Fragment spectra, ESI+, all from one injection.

Scan(Spectrum="F1", ParentMz=170.0922, Charge="1+", MZ=[110.0715, 170.0934, 84.0810, 100.0758, 124.0871, 109.0763, 84.0447, 96.0683], rel_int=[100.0, 28.1, 14.5, 8.9, 7.2, 7.1, 5.4, 4.9], ann=["C5H8N3+ loss of C2H4O2", "C7H12N3O2+ (precursor)", "C5H10N+ loss of C2H2N2O2", "C5H10NO+ loss of C2H2N2O", "C6H10N3+ loss of CH2O2", "C6H9N2+ loss of CH3NO2", "C4H6NO+ loss of C3H6N2O", ""])
Interpretation: Composition C7H12N3O2+; not identified further. (p = 0.98). RT 0.2 min.

Scan(Spectrum="F2", ParentMz=263.0697, Charge="1+", MZ=[142.0323, 85.0286, 170.0273, 120.0810, 84.0809, 136.0759, 160.0430, 70.0655, 84.0446, 263.0695, 86.0965, 114.0374, 88.0396, 80.0497], rel_int=[100.0, 59.3, 29.1, 19.3, 14.9, 14.7, 13.1, 12.0, 11.6, 10.3, 9.6, 9.4, 7.6, 7.4], ann=["C6H8NOS+", "C4H5O2+", "C7H8NO2S+ loss of C2H7NO3", "C8H10N+", "C5H10N+", "C8H10NO+", "C6H10NO2S+", "C4H8N+", "C4H6NO+", "C9H15N2O5S+ (precursor)", "C5H12N+", "C5H8NS+", "C3H6NO2+", "C5H6N+"])
Interpretation: Composition C9H15N2O5S+; not identified further. Likely class: Carboxylic acids and derivatives. (p = 0.99). RT 0.4 min.
Ranked candidates for C9H16N2O6S [M+H-H2O]+: 16% O=C(O)CCC(O)NC(CS)C(=O)NCC(=O)O (in silico) | 84% other

Scan(Spectrum="F3", ParentMz=227.1031, Charge="1+", MZ=[70.0655, 116.0707, 84.0446, 199.1079, 86.0966, 110.0714, 84.0810, 227.1026, 129.1023, 72.0812], rel_int=[100.0, 25.2, 19.9, 15.4, 14.2, 11.9, 7.8, 6.9, 4.8, 4.2], ann=["C4H8N+", "C5H10NO2+", "C4H6NO+", "C9H15N2O3+ loss of CO", "C5H12N+", "", "C5H10N+", "C10H15N2O4+ (precursor)", "C6H13N2O+ loss of C4H2O3", "C4H10N+"])
Interpretation: Likely formula C10H14N2O4 ([M+H]+, ion C10H15N2O4+). Likely class: Carboxylic acids and derivatives. (p = 0.81). RT 0.5 min.

Scan(Spectrum="F4", ParentMz=582.3225, Charge="1+", MZ=[70.0655, 169.0971, 84.0810, 183.1496, 141.1024, 211.1443, 86.0965, 136.0757, 469.2420, 226.1194, 116.0709, 372.1884, 129.1025, 235.1438], rel_int=[100.0, 25.5, 24.2, 22.0, 17.1, 16.3, 15.8, 15.2, 14.6, 13.4, 11.9, 11.2, 10.8, 10.5], ann=["C4H8N+", "C8H13N2O2+", "C5H10N+", "C10H19N2O+", "C7H13N2O+", "C11H19N2O2+", "C5H12N+", "C8H10NO+", "C20H33N6O7+", "C10H16N3O3+", "C5H10NO2+", "C15H26N5O6+", "C6H13N2O+", "C13H19N2O2+"])
Interpretation: Likely formula C26H43N7O8 ([M+H]+, ion C26H44N7O8+). Likely class: Polypeptides. (p = 0.96). RT 0.5 min.

Scan(Spectrum="F5", ParentMz=505.2777, Charge="1+", MZ=[129.1023, 70.0655, 84.0809, 72.0812, 505.2746, 86.0966, 226.1552, 204.1347, 301.1881, 127.0868, 155.0817, 120.0808, 102.0550, 110.0713], rel_int=[100.0, 89.0, 56.9, 40.2, 36.9, 32.7, 32.7, 20.2, 19.2, 16.5, 15.9, 13.6, 8.4, 8.3], ann=["C6H13N2O+", "C4H8N+", "C5H10N+", "C4H10N+", "C24H37N6O6+ (precursor)", "C5H12N+", "C11H20N3O2+", "C8H18N3O3+", "C13H25N4O4+", "C6H11N2O+", "C7H11N2O2+", "C8H10N+", "C4H8NO2+", "C5H8N3+"])
Interpretation: Likely formula C24H36N6O6 ([M+H]+, ion C24H37N6O6+). Likely class: Polypeptides. (p = 0.90). RT 0.5 min.
Ranked candidates for C24H36N6O6 [M+H]+: 16% NCCCCC(NC(=O)C1CCCN1C(=O)CNC(=O)C(N)Cc1ccccc1)C(=O)NCC(=O)O (in silico) | 84% other

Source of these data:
Source: Mus musculus
Instrument: Q Exactive
Preparation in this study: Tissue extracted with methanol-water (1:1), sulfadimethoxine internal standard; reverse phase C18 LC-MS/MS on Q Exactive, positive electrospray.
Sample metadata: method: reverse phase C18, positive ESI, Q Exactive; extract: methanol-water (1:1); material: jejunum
Dataset: ABX 3D Mouse Plates 1-16
